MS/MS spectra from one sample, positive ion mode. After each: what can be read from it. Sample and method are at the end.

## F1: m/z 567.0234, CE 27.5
strong (>30%): 259.000 274.977 283.000 298.977 301.010 316.988 318.986 425.015 443.023 460.999 549.014 [C16H9ClF3N8O9+]
medium (5-30%): 276.976 277.010 300.976
Annotation: Formula C16H10ClF3N8O10 ([M+H]+), rings plus double bonds: 14. No structure assigned.

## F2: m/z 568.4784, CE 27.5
strong (>30%): 57.071 [C4H9+] 59.050 [C3H7O+] 71.086 [C5H11+] 85.102 [C6H13+] 284.295 [C18H38NO+] 285.298 311.294 [C20H39O2+]
medium (5-30%): 88.076 89.060 99.117 [C7H15+] 102.092 117.091 [C6H13O2+] 213.221 [C14H29O+] 271.263 [C17H35O2+]
Annotation: The ion is C30H66NO8+.

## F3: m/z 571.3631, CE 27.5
strong (>30%): 67.055 [C5H7+] 79.055 [C6H7+] 91.055 [C7H7+] 291.195 [C18H27O3+] 571.363 [C34H51O7+ (precursor)]
medium (5-30%): 55.055 [C4H7+] 69.071 [C5H9+] 81.071 [C6H9+] 93.070 [C7H9+] 95.086 [C7H11+] 105.070 [C8H9+] 107.086 [C8H11+] 119.086 [C9H11+] 273.185 [C18H25O2+]
Annotation: The ion is C34H51O7+.

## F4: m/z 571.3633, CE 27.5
strong (>30%): 67.055 [C5H7+] 79.055 [C6H7+] 81.071 [C6H9+] 91.055 [C7H7+] 93.070 [C7H9+] 95.086 [C7H11+] 105.070 [C8H9+] 107.086 [C8H11+] 119.086 [C9H11+] 131.086 [C10H11+] 133.101 [C10H13+] 273.185 [C18H25O2+] 291.195 [C18H27O3+] 571.362 [C34H51O7+ (precursor)]
Annotation: The ion is C34H51O7+.

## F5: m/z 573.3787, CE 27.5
strong (>30%): 55.055 [C4H7+] 67.055 [C5H7+] 79.055 [C6H7+] 81.071 [C6H9+] 91.055 [C7H7+] 93.070 [C7H9+] 95.086 [C7H11+] 105.070 [C8H9+] 107.086 [C8H11+] 119.086 [C9H11+] 133.101 [C10H13+] 147.117 [C11H15+] 275.201 [C18H27O2+]
medium (5-30%): 281.175 [C16H25O4+]
Annotation: The ion is C34H53O7+.

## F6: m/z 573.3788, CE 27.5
strong (>30%): 55.019 [C3H3O+] 67.055 [C5H7+] 79.055 [C6H7+] 81.071 [C6H9+] 91.055 [C7H7+] 93.070 [C7H9+] 95.086 [C7H11+] 97.065 [C6H9O+] 105.070 [C8H9+] 119.086 [C9H11+] 133.101 [C10H13+] 275.201 [C18H27O2+] 281.175 [C16H25O4+] 555.369 [C34H51O6+]
Annotation: The ion is C34H53O7+.

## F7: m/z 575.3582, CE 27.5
strong (>30%): 55.055 [C4H7+] 67.055 [C5H7+] 69.071 [C5H9+] 79.055 [C6H7+] 81.071 [C6H9+] 91.055 [C7H7+] 93.071 [C7H9+] 95.086 [C7H11+] 105.070 [C8H9+] 107.086 [C8H11+] 119.086 [C9H11+] 133.101 [C10H13+] 259.206 [C18H27O+] 557.347 [C33H49O7+]
Annotation: The ion is C33H51O8+.

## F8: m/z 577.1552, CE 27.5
strong (>30%): 121.029 [C7H5O2+] 295.060 [C17H11O5+] 307.060 [C18H11O5+] 321.076 [C19H13O5+] 325.070 [C18H13O6+] 349.071 [C20H13O6+] 351.086 [C20H15O6+] 379.081 [C21H15O7+] 409.092 [C22H17O8+] 427.103 [C22H19O9+] 457.113 [C23H21O10+] 481.113 [C25H21O10+] 523.123 [C27H23O11+] 541.134 [C27H25O12+]
Annotation: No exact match. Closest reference: Vicenin 2, O=c1cc(-c2ccc(O)cc2)oc2c(C3OC(CO)C(O)C(O)C3O)c(O)c(C3OC(CO)C(O)C(O)C3O)c(O)c12 ([M+H]+ 595.1657), shifted by -18.0106 (-H2O). (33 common, 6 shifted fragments) Ion formula C27H29O14+. Likely change: water lost: an anhydro form, or an in-source dehydration ion of the same compound. The formula is firmer than the structure.

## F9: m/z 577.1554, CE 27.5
strong (>30%): 283.060 [C16H11O5+] 313.071 [C17H13O6+]
medium (5-30%): 73.029 [C3H5O2+] 123.044 [C7H7O2+] 267.065 [C16H11O4+] 271.060 [C15H11O5+] 284.068 295.060 [C17H11O5+] 309.075 [C18H13O5+] 337.071 [C19H13O6+] 379.082 [C21H15O7+] 397.092 [C21H17O8+] 415.102 [C21H19O9+] 433.112 [C21H21O10+]
Annotation: The ion is C27H29O14+. Likely class: Flavonoids.

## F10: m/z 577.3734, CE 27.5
strong (>30%): 55.055 [C4H7+] 67.055 [C5H7+] 79.055 [C6H7+] 81.071 [C6H9+] 91.055 [C7H7+] 93.070 [C7H9+] 95.086 [C7H11+] 105.070 [C8H9+] 107.086 [C8H11+] 109.101 [C8H13+] 133.101 [C10H13+] 261.221 [C18H29O+] 541.353 [C33H49O6+] 559.363 [C33H51O7+]
Annotation: The ion is C33H53O8+.

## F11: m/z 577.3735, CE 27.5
strong (>30%): 55.055 [C4H7+] 67.055 [C5H7+] 79.055 [C6H7+] 81.071 [C6H9+] 91.055 [C7H7+] 93.070 [C7H9+] 95.086 [C7H11+] 105.070 [C8H9+] 107.086 [C8H11+] 109.102 [C8H13+] 119.086 [C9H11+] 133.101 [C10H13+] 541.353 [C33H49O6+] 559.364 [C33H51O7+]
Annotation: The ion is C33H53O8+.

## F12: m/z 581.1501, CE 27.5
strong (>30%): 299.055 [C16H11O6+] 300.063 [C16H12O6+•] 329.066 [C17H13O7+] 449.108 [C21H21O11+] 581.150 [C26H29O15+ (precursor)]
medium (5-30%): 137.023 [C7H5O3+] 311.055 [C17H11O6+] 313.071 [C17H13O6+] 339.086 [C19H15O6+] 353.066 [C19H13O7+] 383.075 395.077 413.086 [C21H17O9+] 431.097 [C21H19O10+]
Annotation: [M+H]+ of 2''-O-beta-D-Xylopyranosylorientin (C26H28O15); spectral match. O=c1cc(-c2ccc(O)c(O)c2)oc2c(C3OC(CO)C(O)C(O)C3OC3OCC(O)C(O)C3O)c(O)cc(O)c12 No standard was run, so an isomer is possible.

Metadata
Species named by the depositors: Tamarindus indica
Acquired on: Q Exactive
Study: Reference metabolome of Tamarindus indica, several tissues, redundant spectra removed
